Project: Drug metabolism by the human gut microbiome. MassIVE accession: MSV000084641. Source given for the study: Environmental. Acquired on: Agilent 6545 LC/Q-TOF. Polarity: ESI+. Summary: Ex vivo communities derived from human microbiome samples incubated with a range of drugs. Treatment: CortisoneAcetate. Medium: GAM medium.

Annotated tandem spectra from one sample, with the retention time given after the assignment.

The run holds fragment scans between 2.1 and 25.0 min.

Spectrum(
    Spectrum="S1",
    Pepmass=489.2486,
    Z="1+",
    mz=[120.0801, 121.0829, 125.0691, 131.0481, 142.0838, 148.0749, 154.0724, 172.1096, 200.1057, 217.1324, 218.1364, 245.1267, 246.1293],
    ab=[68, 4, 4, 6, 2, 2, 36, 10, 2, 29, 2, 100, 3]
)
Composition C28H33N4O4+; not identified further. Likely class: Carboxylic acids and derivatives. Estimated probability 1.00. Retention time: 469 s.
Fragment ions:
- 120.0801: C8H10N+
- 131.0481: C9H7O+
- 154.0724: C7H10N2O2+•
- 217.1324: C13H17N2O+
- 245.1267: C14H17N2O2+

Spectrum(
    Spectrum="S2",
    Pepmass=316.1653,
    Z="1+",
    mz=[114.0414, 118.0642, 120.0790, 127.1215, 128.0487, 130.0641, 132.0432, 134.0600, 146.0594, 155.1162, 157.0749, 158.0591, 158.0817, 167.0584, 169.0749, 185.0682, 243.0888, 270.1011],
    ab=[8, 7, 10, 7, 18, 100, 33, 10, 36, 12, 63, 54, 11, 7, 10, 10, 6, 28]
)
Likely formula C17H21N3O3 ([M+H]+, ion C17H22N3O3+). Likely class: Indoles and derivatives. Estimated probability 0.98. Retention time: 550 s.
Structure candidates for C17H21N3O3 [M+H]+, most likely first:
- CC(C)CC1NC(=O)C2CC3(O)c4ccccc4NC3N2C1=O: 46%
- CC(C)CC1NC(=O)C2CC3c4ccccc4NC3(O)N2C1=O (in silico): 4%
- CCC(C)C1NC(=O)C2CC3(O)c4ccccc4NC3N2C1=O (in silico): 3%
- something else: 47%
Fragment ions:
- 118.0642: C8H8N+ (C9H14N2O3 lost)
- 120.0790: C8H10N+ (C9H12N2O3 lost)
- 127.1215: C7H15N2+ (C10H7NO3 lost)
- 128.0487: C9H6N+ (C8H16N2O3 lost)
- 130.0641: C9H8N+ (C8H14N2O3 lost)
- 132.0432: C8H6NO+ (C9H16N2O2 lost)
- 134.0600: C8H8NO+ (C9H14N2O2 lost)
- 146.0594: C9H8NO+ (C8H14N2O2 lost)
- 155.1162: C8H15N2O+ (C9H7NO2 lost)
- 157.0749: C10H9N2+ (C7H13NO3 lost)
- 158.0591: C10H8NO+ (C7H14N2O2 lost)
- 167.0584: C11H7N2+ (C6H15NO3 lost)
- 169.0749: C11H9N2+ (C6H13NO3 lost)

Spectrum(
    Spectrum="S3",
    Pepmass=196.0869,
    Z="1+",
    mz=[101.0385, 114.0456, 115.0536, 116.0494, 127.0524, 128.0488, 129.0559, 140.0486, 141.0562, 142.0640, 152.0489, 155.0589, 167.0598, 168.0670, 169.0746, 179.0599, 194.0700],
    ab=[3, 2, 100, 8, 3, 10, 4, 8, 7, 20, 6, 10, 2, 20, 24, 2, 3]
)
Likely formula C12H9N3 ([M+H]+, ion C12H10N3+). Estimated probability 0.96. Retention time: 586 s.
Fragment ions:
- 115.0536: C9H7+ (C3H3N3 lost)
- 116.0494: C8H6N+ (C4H4N2 lost)
- 128.0488: C9H6N+ (C3H4N2 lost)
- 140.0486: C10H6N+ (C2H4N2 lost)
- 142.0640: C10H8N+ (C2H2N2 lost)
- 152.0489: C11H6N+ (CH4N2 lost)
- 155.0589: C10H7N2+ (C2H3N lost)
- 168.0670: C11H8N2+•
- 169.0746: C11H9N2+ (HCN lost)

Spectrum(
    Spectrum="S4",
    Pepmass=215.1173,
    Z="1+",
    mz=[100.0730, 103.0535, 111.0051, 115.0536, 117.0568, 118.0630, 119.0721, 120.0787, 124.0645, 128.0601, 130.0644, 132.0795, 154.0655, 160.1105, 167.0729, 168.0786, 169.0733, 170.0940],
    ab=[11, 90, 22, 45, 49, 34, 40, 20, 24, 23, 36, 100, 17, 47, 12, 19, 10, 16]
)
Likely formula C13H14N2O ([M+H]+, ion C13H15N2O+). Estimated probability 0.84. Retention time: 474 s.
Fragment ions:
- 103.0535: C8H7+ (C5H8N2O lost)
- 115.0536: C9H7+ (C4H8N2O lost)
- 117.0568: C8H7N+•
- 119.0721: C8H9N+•
- 130.0644: C9H8N+ (C4H7NO lost)
- 132.0795: C9H10N+ (C4H5NO lost)
- 154.0655: C11H8N+ (C2H7NO lost)
- 160.1105: C11H14N+ (C2HNO lost)
- 167.0729: C12H9N+•
- 168.0786: C12H10N+ (CH5NO lost)

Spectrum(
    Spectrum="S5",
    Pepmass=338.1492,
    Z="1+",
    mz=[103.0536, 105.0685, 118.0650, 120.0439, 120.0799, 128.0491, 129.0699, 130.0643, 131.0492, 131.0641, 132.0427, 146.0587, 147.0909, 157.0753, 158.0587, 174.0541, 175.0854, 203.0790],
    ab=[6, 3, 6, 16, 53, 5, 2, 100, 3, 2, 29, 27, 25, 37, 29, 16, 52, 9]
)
Likely formula C19H19N3O3 ([M+H]+, ion C19H20N3O3+). Estimated probability 0.94. Retention time: 588 s.
Fragment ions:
- 103.0536: C8H7+
- 118.0650: C8H8N+
- 120.0439: C7H6NO+
- 120.0799: C8H10N+
- 128.0491: C9H6N+
- 130.0643: C9H8N+
- 132.0427: C8H6NO+
- 146.0587: C9H8NO+ (C10H12N2O2 lost)
- 147.0909: C9H11N2+ (C10H9NO3 lost)
- 157.0753: C10H9N2+ (C9H11NO3 lost)
- 158.0587: C10H8NO+ (C9H12N2O2 lost)
- 174.0541: C10H8NO2+ (C9H12N2O lost)
- 175.0854: C10H11N2O+ (C9H9NO2 lost)
- 203.0790: C11H11N2O2+ (C8H9NO lost)

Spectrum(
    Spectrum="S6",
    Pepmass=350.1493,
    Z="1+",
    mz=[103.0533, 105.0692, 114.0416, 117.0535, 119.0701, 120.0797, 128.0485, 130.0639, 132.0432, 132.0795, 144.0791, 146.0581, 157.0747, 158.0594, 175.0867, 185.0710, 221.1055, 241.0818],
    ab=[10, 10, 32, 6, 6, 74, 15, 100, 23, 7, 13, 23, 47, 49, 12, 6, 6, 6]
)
Likely formula C20H19N3O3 ([M+H]+, ion C20H20N3O3+). Likely class: Indoles and derivatives. Estimated probability 0.98. Retention time: 541 s.
Structure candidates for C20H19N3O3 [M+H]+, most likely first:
- O=C1NC(Cc2ccccc2)C(=O)N2C1CC1(O)c3ccccc3NC21: 61%
- something else: 39%
Fragment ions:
- 103.0533: C8H7+
- 105.0692: C8H9+
- 117.0535: C5H9O3+
- 119.0701: C5H11O3+
- 120.0797: C8H10N+
- 128.0485: C9H6N+
- 130.0639: C9H8N+
- 132.0432: C8H6NO+
- 132.0795: C9H10N+
- 144.0791: C10H10N+
- 146.0581: C9H8NO+
- 157.0747: C10H9N2+ (C10H11NO3 lost)
- 158.0594: C10H8NO+ (C10H12N2O2 lost)
- 175.0867: C10H11N2O+ (C10H9NO2 lost)
- 185.0710: C11H9N2O+ (C9H11NO2 lost)
- 221.1055: C15H13N2+ (C5H7NO3 lost)

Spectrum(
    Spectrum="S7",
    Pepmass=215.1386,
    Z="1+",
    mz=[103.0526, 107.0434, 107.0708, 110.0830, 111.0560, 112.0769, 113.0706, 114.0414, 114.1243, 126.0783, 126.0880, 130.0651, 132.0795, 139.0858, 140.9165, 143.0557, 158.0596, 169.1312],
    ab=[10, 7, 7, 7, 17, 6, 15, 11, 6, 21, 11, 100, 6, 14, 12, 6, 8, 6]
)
Composition C10H19N2O3+; not identified further. Estimated probability 0.93. Retention time: 278 s.
Structure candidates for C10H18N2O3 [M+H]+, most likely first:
- Dethiobiotin, CC1NC(=O)NC1CCCCCC(=O)O: 11%
- something else: 89%
Fragment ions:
- 103.0526: C8H7+ (C2H12N2O3 lost)
- 107.0434: C2H7N2O3+ (C8H12 lost)
- 107.0708: C4H11O3+ (C6H8N2 lost)
- 113.0706: C5H9N2O+ (C5H10O2 lost)
- 130.0651: C9H8N+ (CH11NO3 lost)
- 132.0795: C9H10N+ (CH9NO3 lost)
- 139.0858: C7H11N2O+ (C3H8O2 lost)

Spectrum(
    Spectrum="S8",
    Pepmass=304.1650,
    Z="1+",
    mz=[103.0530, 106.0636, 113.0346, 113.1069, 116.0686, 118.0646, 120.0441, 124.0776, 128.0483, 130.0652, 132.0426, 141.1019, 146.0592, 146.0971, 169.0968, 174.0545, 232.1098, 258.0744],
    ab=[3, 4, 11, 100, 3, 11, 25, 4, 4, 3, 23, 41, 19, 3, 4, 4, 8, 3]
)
Likely formula C16H21N3O3 ([M+H]+, ion C16H22N3O3+). Estimated probability 0.93. Retention time: 583 s.
Structure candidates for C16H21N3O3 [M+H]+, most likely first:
- CC(C)CC1NC(=O)C(CC(=O)c2ccccc2N)NC1=O (in silico): 10%
- something else: 90%
Fragment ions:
- 113.0346: C4H5N2O2+ (C12H17NO lost)
- 113.1069: C6H13N2+ (C10H9NO3 lost)
- 118.0646: C8H8N+ (C8H14N2O3 lost)
- 120.0441: C7H6NO+ (C9H16N2O2 lost)
- 128.0483: C9H6N+ (C7H16N2O3 lost)
- 132.0426: C8H6NO+ (C8H16N2O2 lost)
- 141.1019: C7H13N2O+ (C9H9NO2 lost)
- 146.0592: C9H8NO+ (C7H14N2O2 lost)
- 174.0545: C10H8NO2+ (C6H14N2O lost)

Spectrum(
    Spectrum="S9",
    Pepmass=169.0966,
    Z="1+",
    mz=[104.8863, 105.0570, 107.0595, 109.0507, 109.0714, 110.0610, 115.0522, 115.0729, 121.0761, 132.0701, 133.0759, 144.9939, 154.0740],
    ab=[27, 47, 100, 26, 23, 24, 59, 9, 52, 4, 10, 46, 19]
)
Likely formula C8H12N2O2 ([M+H]+, ion C8H13N2O2+). Estimated probability 0.96. Retention time: 227 s.
Structure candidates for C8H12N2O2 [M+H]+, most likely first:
- 3-(pyridin-4-ylamino)propane-1,2-diol, OCC(O)CNc1ccncc1: 8%
- Cc1ncc(CO)nc1C(C)O (in silico): 4%
- something else: 88%
Fragment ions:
- 105.0570: C7H7N+•
- 107.0595: C6H7N2+ (C2H6O2 lost)
- 109.0507: C6H7NO+•
- 121.0761: C7H9N2+ (CH4O2 lost)
- 133.0759: C8H9N2+ (2 H2O lost)
- 154.0740: C7H10N2O2+•

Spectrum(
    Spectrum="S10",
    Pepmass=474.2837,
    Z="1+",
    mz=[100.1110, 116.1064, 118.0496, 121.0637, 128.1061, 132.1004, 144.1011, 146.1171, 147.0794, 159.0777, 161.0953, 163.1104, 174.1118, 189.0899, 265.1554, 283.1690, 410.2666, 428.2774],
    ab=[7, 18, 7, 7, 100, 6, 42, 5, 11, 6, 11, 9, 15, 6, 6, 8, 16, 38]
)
Likely formula C27H39NO6 ([M+H]+, ion C27H40NO6+). Likely class: Steroids and steroid derivatives. Estimated probability 0.96. Retention time: 581 s.
Fragment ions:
- 100.1110: C6H14N+
- 116.1064: C6H14NO+
- 118.0496: C4H8NO3+
- 121.0637: C8H9O+
- 128.1061: C7H14NO+
- 132.1004: C6H14NO2+
- 144.1011: C7H14NO2+
- 146.1171: C7H16NO2+
- 147.0794: C10H11O+
- 161.0953: C11H13O+
- 163.1104: C11H15O+
- 174.1118: C8H16NO3+
- 189.0899: C12H13O2+
- 265.1554: C19H21O+
- 283.1690: C19H23O2+ (C8H17NO4 lost)
- 410.2666: C26H36NO3+ (CH2O2 + H2O lost)
- 428.2774: C26H38NO4+ (CH2O2 lost)

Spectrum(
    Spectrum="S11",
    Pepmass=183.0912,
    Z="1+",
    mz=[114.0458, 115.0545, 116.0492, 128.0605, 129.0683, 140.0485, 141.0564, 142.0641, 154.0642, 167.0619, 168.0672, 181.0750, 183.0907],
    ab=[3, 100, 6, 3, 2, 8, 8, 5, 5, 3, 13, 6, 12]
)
Putatively Harman (C12H10N2, [M+H]+): Cc1nccc2c1[nH]c1ccccc12. (Harmala alkaloids). Retention time: 443 s.
Fragment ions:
- 115.0545: C9H7+ (C3H4N2 lost)
- 116.0492: C8H6N+ (C4H5N lost)
- 129.0683: C10H9+ (C2H2N2 lost)
- 140.0485: C10H6N+ (C2H5N lost)
- 142.0641: C10H8N+ (C2H3N lost)
- 154.0642: C11H8N+ (CH3N lost)
- 168.0672: C11H8N2+•
- 183.0907: C12H11N2+ precursor

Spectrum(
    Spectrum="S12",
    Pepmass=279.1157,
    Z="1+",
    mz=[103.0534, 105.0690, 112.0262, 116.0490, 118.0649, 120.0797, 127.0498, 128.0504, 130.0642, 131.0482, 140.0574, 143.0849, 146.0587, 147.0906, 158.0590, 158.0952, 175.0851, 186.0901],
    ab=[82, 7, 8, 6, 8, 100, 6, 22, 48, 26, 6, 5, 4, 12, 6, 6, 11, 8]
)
Likely formula C14H18N2O2S ([M+H]+, ion C14H19N2O2S+). Likely class: Carboxylic acids and derivatives. Estimated probability 0.93. Retention time: 519 s.
Structure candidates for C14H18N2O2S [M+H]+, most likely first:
- 3-benzyl-6-(2-methylsulfanylethyl)piperazine-2,5-dione, CSCCC1NC(=O)C(Cc2ccccc2)NC1=O (in silico): 21%
- something else: 79%
Fragment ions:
- 103.0534: C8H7+ (C6H12N2O2S lost)
- 105.0690: C8H9+ (C6H10N2O2S lost)
- 116.0490: C8H6N+ (C6H13NO2S lost)
- 118.0649: C8H8N+ (C6H11NO2S lost)
- 120.0797: C8H10N+ (C6H9NO2S lost)
- 127.0498: C5H7N2O2+ (C9H12S lost)
- 130.0642: C9H8N+ (C5H11NO2S lost)
- 131.0482: C9H7O+ (C5H12N2OS lost)
- 143.0849: C11H11+ (C3H8N2O2S lost)
- 146.0587: C9H8NO+ (C5H11NOS lost)
- 147.0906: C9H11N2+ (C5H8O2S lost)
- 158.0590: C10H8NO+ (C4H11NOS lost)
- 158.0952: C11H12N+ (C3H7NO2S lost)
- 175.0851: C10H11N2O+ (C4H8OS lost)
- 186.0901: C12H12NO+ (C2H7NOS lost)

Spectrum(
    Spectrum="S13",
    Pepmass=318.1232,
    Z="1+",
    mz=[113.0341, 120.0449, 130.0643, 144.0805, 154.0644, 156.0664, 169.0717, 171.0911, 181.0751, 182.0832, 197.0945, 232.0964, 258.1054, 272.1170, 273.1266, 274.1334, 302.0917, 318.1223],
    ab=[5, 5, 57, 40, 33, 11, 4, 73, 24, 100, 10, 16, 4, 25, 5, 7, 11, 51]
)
Composition C19H16N3O2+; not identified further. Estimated probability 0.95. Retention time: 512 s.
Fragment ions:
- 113.0341: C4H5N2O2+
- 120.0449: C7H6NO+ (C12H10N2O lost)
- 130.0643: C9H8N+ (C10H8N2O2 lost)
- 144.0805: C10H10N+ (C9H6N2O2 lost)
- 154.0644: C11H8N+ (C8H8N2O2 lost)
- 171.0911: C11H11N2+ (C8H5NO2 lost)
- 181.0751: C12H9N2+ (C7H7NO2 lost)
- 182.0832: C12H10N2+•
- 197.0945: C14H13O+ (C5H3N3O lost)
- 272.1170: C18H14N3+ (CH2O2 lost)
- 274.1334: C18H16N3+ (CO2 lost)
- 302.0917: C18H12N3O2+ (CH4 lost)
- 318.1223: C19H16N3O2+ precursor

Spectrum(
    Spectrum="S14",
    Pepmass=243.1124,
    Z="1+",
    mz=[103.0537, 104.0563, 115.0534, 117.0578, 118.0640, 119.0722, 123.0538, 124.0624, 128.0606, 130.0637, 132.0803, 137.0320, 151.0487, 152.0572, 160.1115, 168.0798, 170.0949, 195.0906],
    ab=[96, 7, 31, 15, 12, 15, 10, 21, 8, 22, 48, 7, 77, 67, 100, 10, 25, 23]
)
Likely formula C14H14N2O2 ([M+H]+, ion C14H15N2O2+). Estimated probability 0.94. Retention time: 431 s.
Structure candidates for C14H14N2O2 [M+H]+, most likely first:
- cyclo(6,7-en-Pro-Phe), O=C1NC(Cc2ccccc2)C(=O)N2CCC=C12: 18%
- something else: 82%
Fragment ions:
- 103.0537: C8H7+ (C6H8N2O2 lost)
- 115.0534: C9H7+ (C5H8N2O2 lost)
- 117.0578: C8H7N+•
- 118.0640: C8H8N+ (C6H7NO2 lost)
- 119.0722: C8H9N+•
- 123.0538: C6H7N2O+ (C8H8O lost)
- 124.0624: C6H8N2O+•
- 130.0637: C9H8N+ (C5H7NO2 lost)
- 132.0803: C9H10N+ (C5H5NO2 lost)
- 151.0487: C7H7N2O2+ (C7H8 lost)
- 152.0572: C7H8N2O2+•
- 160.1115: C11H14N+ (C3HNO2 lost)
- 168.0798: C12H10N+ (C2H5NO2 lost)
- 170.0949: C12H12N+ (C2H3NO2 lost)
- 195.0906: C13H11N2+ (CH4O2 lost)

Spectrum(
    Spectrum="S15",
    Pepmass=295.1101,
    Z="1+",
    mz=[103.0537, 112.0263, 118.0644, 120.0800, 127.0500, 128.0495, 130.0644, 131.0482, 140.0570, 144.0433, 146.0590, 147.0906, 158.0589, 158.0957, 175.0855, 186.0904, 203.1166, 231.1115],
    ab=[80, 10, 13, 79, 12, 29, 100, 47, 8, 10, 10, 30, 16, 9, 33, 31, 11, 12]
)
Likely formula C14H18N2O3S ([M+H]+, ion C14H19N2O3S+). Likely class: Carboxylic acids and derivatives. Estimated probability 0.99. Retention time: 372 s.
Fragment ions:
- 103.0537: C8H7+ (C6H12N2O3S lost)
- 118.0644: C8H8N+ (C6H11NO3S lost)
- 120.0800: C8H10N+ (C6H9NO3S lost)
- 127.0500: C5H7N2O2+ (C9H12OS lost)
- 128.0495: C9H6N+ (C5H13NO3S lost)
- 130.0644: C9H8N+ (C5H11NO3S lost)
- 131.0482: C9H7O+ (C5H12N2O2S lost)
- 144.0433: C9H6NO+ (C5H13NO2S lost)
- 146.0590: C9H8NO+ (C5H11NO2S lost)
- 147.0906: C9H11N2+ (C5H8O3S lost)
- 158.0589: C10H8NO+ (C4H11NO2S lost)
- 158.0957: C11H12N+ (C3H7NO3S lost)
- 175.0855: C10H11N2O+ (C4H8O2S lost)
- 186.0904: C12H12NO+ (C2H7NO2S lost)
- 203.1166: C12H15N2O+ (C2H4O2S lost)
- 231.1115: C13H15N2O2+ (CH4OS lost)

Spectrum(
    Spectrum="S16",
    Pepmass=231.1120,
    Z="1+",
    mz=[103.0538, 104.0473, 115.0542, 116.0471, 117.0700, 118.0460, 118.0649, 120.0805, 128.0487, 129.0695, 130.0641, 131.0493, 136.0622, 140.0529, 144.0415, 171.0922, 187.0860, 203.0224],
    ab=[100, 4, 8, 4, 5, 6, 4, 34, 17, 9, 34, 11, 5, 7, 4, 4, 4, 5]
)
Composition C13H15N2O2+; not identified further. Estimated probability 0.97. Retention time: 522 s.
Fragment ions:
- 103.0538: C8H7+ (C5H8N2O2 lost)
- 115.0542: C9H7+ (C4H8N2O2 lost)
- 117.0700: C9H9+ (C4H6N2O2 lost)
- 118.0649: C8H8N+ (C5H7NO2 lost)
- 120.0805: C8H10N+ (C5H5NO2 lost)
- 128.0487: C9H6N+ (C4H9NO2 lost)
- 129.0695: C10H9+ (C3H6N2O2 lost)
- 130.0641: C9H8N+ (C4H7NO2 lost)
- 131.0493: C9H7O+ (C4H8N2O lost)

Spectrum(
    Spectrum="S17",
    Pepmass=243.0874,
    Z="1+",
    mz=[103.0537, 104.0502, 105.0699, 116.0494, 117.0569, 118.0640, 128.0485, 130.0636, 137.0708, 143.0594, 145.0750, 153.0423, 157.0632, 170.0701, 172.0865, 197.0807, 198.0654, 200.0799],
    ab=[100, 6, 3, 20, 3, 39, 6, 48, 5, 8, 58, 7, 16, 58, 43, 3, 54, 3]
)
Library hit: lumichrome; C12H10N4O2; [M+H]+; n1c2cc(C)c(C)cc2nc2[nH]c(=O)[nH]c(=O)c12. Regioisomers cannot be ruled out by MS2. Class: Organoheterocyclic compounds > Pteridines and derivatives. Retention time: 535 s.
Fragment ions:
- 103.0537: C8H7+ (C4H4N4O2 lost)
- 116.0494: C8H6N+ (C4H5N3O2 lost)
- 118.0640: C8H8N+ (C4H3N3O2 lost)
- 128.0485: C9H6N+ (C3H5N3O2 lost)
- 130.0636: C9H8N+ (C3H3N3O2 lost)
- 143.0594: C9H7N2+ (C3H4N2O2 lost)
- 145.0750: C9H9N2+ (C3H2N2O2 lost)
- 170.0701: C10H8N3+ (C2H3NO2 lost)
- 172.0865: C10H10N3+ (C2HNO2 lost)
- 197.0807: C11H9N4+ (CH2O2 lost)
- 198.0654: C11H8N3O+ (CH3NO lost)
- 200.0799: C11H10N3O+ (HNCO lost)

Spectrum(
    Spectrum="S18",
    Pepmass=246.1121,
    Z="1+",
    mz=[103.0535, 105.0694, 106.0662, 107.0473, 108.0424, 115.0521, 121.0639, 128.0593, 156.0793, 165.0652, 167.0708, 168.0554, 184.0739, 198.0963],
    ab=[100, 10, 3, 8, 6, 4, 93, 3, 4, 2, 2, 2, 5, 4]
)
Composition C14H16NO3+; not identified further. Estimated probability 1.00. Retention time: 559 s.
Fragment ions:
- 103.0535: C8H7+ (C6H9NO3 lost)
- 105.0694: C8H9+ (C6H7NO3 lost)
- 121.0639: C8H9O+ (C6H7NO2 lost)
- 184.0739: C12H10NO+ (C2H6O2 lost)

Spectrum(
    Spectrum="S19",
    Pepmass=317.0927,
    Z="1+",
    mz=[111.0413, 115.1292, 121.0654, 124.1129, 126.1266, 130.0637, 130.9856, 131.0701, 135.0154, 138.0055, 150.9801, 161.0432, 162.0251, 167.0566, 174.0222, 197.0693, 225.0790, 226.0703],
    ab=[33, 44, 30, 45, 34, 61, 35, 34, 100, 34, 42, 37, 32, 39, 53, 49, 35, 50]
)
Likely formula C14H18N2O3S ([M+Na]+, ion C14H18N2NaO3S+). Likely class: Carboxylic acids and derivatives. Another ion of the same compound would help confirm this. Estimated probability 0.92. Retention time: 378 s.
Fragment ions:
- 111.0413: C4H8NaO2+
- 126.1266: C8H16N+ (C6H2NNaO3S lost)
- 130.0637: C9H8N+ (C5H10NNaO3S lost)
- 130.9856: C4N2NaO2+ (C10H18OS lost)
- 131.0701: C6H11O3+ (C8H7N2NaS lost)
- 135.0154: C4H4N2NaO2+ (C10H14OS lost)
- 161.0432: C7H8NNaO2+•
- 167.0566: C9H8N2Na+ (C5H10O3S lost)
- 174.0222: C6H8NO3S+ (C8H10NNa lost)
- 197.0693: C12H9N2O+ (C2H9NaO2S lost)
- 226.0703: C11H11N2NaO2+•

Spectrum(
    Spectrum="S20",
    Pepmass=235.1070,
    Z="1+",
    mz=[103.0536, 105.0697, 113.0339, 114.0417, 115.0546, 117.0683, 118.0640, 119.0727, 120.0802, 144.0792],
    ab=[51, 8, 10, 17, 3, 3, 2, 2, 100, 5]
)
Likely formula C12H14N2O3 ([M+H]+, ion C12H15N2O3+). Likely class: Carboxylic acids and derivatives. Estimated probability 0.99. Retention time: 344 s.
Structure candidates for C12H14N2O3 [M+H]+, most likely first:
- CYCLO(-PHE-SER), O=C1NC(Cc2ccccc2)C(=O)NC1CO: 43%
- 6-benzyl-3-hydroxy-3-methylpiperazine-2,5-dione, CC1(O)NC(=O)C(Cc2ccccc2)NC1=O: 6%
- NC(CO)C1=NC(Cc2ccccc2)C(=O)O1 (in silico): 3%
- something else: 48%
Fragment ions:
- 103.0536: C8H7+ (C4H8N2O3 lost)
- 105.0697: C8H9+ (C4H6N2O3 lost)
- 113.0339: C4H5N2O2+ (C8H10O lost)
- 120.0802: C8H10N+ (C4H5NO3 lost)
- 144.0792: C10H10N+ (C2H5NO3 lost)

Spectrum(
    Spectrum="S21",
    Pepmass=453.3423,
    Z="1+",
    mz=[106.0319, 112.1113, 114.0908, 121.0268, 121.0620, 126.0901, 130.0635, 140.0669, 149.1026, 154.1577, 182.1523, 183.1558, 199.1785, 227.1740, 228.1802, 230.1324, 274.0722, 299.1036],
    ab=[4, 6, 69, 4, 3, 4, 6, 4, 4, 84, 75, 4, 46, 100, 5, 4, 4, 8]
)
Composition C24H45N4O4+; not identified further. Likely class: Carboxylic acids and derivatives. Estimated probability 0.99. Retention time: 564 s.
Fragment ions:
- 112.1113: C7H14N+
- 114.0908: C6H12NO+
- 130.0635: C9H8N+
- 149.1026: C4H13N4O2+
- 154.1577: C10H20N+
- 182.1523: C11H20NO+
- 199.1785: C11H23N2O+
- 227.1740: C12H23N2O2+

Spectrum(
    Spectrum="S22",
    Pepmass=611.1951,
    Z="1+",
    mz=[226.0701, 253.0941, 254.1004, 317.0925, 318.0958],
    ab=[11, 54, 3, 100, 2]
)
Likely formula C14H18N2O3S ([2M+Na]+, ion C28H36N4NaO6S2+). Likely class: Carboxylic acids and derivatives. Another ion of the same compound would help confirm this. Estimated probability 0.92. Retention time: 369 s.

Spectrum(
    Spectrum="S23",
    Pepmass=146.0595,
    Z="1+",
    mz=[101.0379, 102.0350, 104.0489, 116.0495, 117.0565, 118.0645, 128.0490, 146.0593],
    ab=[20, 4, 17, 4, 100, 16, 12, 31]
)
Composition C9H8NO+; not identified further. Estimated probability 1.00. Retention time: 344 s.
Fragment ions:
- 101.0379: C8H5+ (CH3NO lost)
- 104.0489: C7H6N+ (C2H2O lost)
- 117.0565: C8H7N+•
- 118.0645: C8H8N+ (CO lost)
- 128.0490: C9H6N+ (H2O lost)
- 146.0593: C9H8NO+ precursor

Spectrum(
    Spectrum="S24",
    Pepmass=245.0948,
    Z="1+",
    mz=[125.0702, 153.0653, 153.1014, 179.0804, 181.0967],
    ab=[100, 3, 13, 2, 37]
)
Likely formula C10H16N2O3S ([M+H]+, ion C10H17N2O3S+). Estimated probability 0.99. Retention time: 231 s.
Structure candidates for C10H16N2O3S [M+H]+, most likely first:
- Cyclo(L-Pro-OMet), C[S+]([O-])CCC1NC(=O)C2CCCN2C1=O: 14%
- something else: 86%
Fragment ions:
- 125.0702: C6H9N2O+ (C4H8O2S lost)
- 153.1014: C8H13N2O+ (C2H4O2S lost)
- 181.0967: C9H13N2O2+ (CH4OS lost)

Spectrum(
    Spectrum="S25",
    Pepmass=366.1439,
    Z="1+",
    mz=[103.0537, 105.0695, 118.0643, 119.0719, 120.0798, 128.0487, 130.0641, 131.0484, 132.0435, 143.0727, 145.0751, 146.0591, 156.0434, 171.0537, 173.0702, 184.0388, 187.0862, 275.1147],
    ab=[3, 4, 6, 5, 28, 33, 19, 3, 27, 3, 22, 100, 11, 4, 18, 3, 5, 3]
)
Likely formula C20H19N3O4 ([M+H]+, ion C20H20N3O4+). Estimated probability 0.97. Retention time: 507 s.
Structure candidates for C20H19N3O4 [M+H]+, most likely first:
- 2R, 3R-dioxeto-Cyclo-(L-Trp-Phe), O=C1NC(CC23OOC2Nc2ccccc23)C(=O)NC1Cc1ccccc1: 8%
- Raistrickindole A, O=C1C(Cc2ccccc2)N=C(O)C2CC3(O)c4ccccc4NC3ON12: 6%
- O=C1NC(CC2(O)C(=O)Nc3ccccc32)C(=O)NC1Cc1ccccc1 (in silico): 3%
- something else: 83%
Fragment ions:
- 118.0643: C8H8N+
- 120.0798: C8H10N+
- 128.0487: C9H6N+
- 130.0641: C9H8N+
- 132.0435: C8H6NO+
- 145.0751: C9H9N2+
- 146.0591: C9H8NO+
- 156.0434: C10H6NO+
- 171.0537: C10H7N2O+ (C10H13NO3 lost)
- 173.0702: C10H9N2O+ (C10H11NO3 lost)
- 187.0862: C11H11N2O+ (C9H9NO3 lost)

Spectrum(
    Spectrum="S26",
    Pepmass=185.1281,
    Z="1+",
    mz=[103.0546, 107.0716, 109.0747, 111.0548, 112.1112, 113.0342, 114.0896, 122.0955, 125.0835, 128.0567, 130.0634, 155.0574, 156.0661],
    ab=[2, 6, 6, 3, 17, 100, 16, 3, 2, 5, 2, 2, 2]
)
Likely formula C9H16N2O2 ([M+H]+, ion C9H17N2O2+). Estimated probability 0.96. Retention time: 395 s.
Fragment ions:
- 109.0747: C6H9N2+ (C3H8O2 lost)
- 112.1112: C7H14N+ (C2H3NO2 lost)
- 113.0342: C4H5N2O2+ (C5H12 lost)
- 114.0896: C6H12NO+ (C3H5NO lost)

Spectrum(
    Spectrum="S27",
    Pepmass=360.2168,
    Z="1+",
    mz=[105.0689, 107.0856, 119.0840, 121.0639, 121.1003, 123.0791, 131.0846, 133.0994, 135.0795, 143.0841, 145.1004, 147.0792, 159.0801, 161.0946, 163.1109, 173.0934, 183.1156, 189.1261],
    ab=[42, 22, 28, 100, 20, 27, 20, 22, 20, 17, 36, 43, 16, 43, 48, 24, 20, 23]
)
Composition C21H30NO4+; not identified further. Estimated probability 0.98. Retention time: 502 s.
Fragment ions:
- 105.0689: C8H9+
- 107.0856: C8H11+
- 119.0840: C9H11+
- 121.0639: C8H9O+
- 121.1003: C9H13+
- 123.0791: C8H11O+
- 131.0846: C10H11+
- 133.0994: C10H13+
- 135.0795: C9H11O+
- 143.0841: C11H11+
- 145.1004: C11H13+
- 147.0792: C10H11O+
- 159.0801: C11H11O+
- 161.0946: C11H13O+ (C10H17NO3 lost)
- 163.1109: C11H15O+ (C10H15NO3 lost)
- 183.1156: C14H15+ (C7H15NO4 lost)
- 189.1261: C13H17O+ (C8H13NO3 lost)
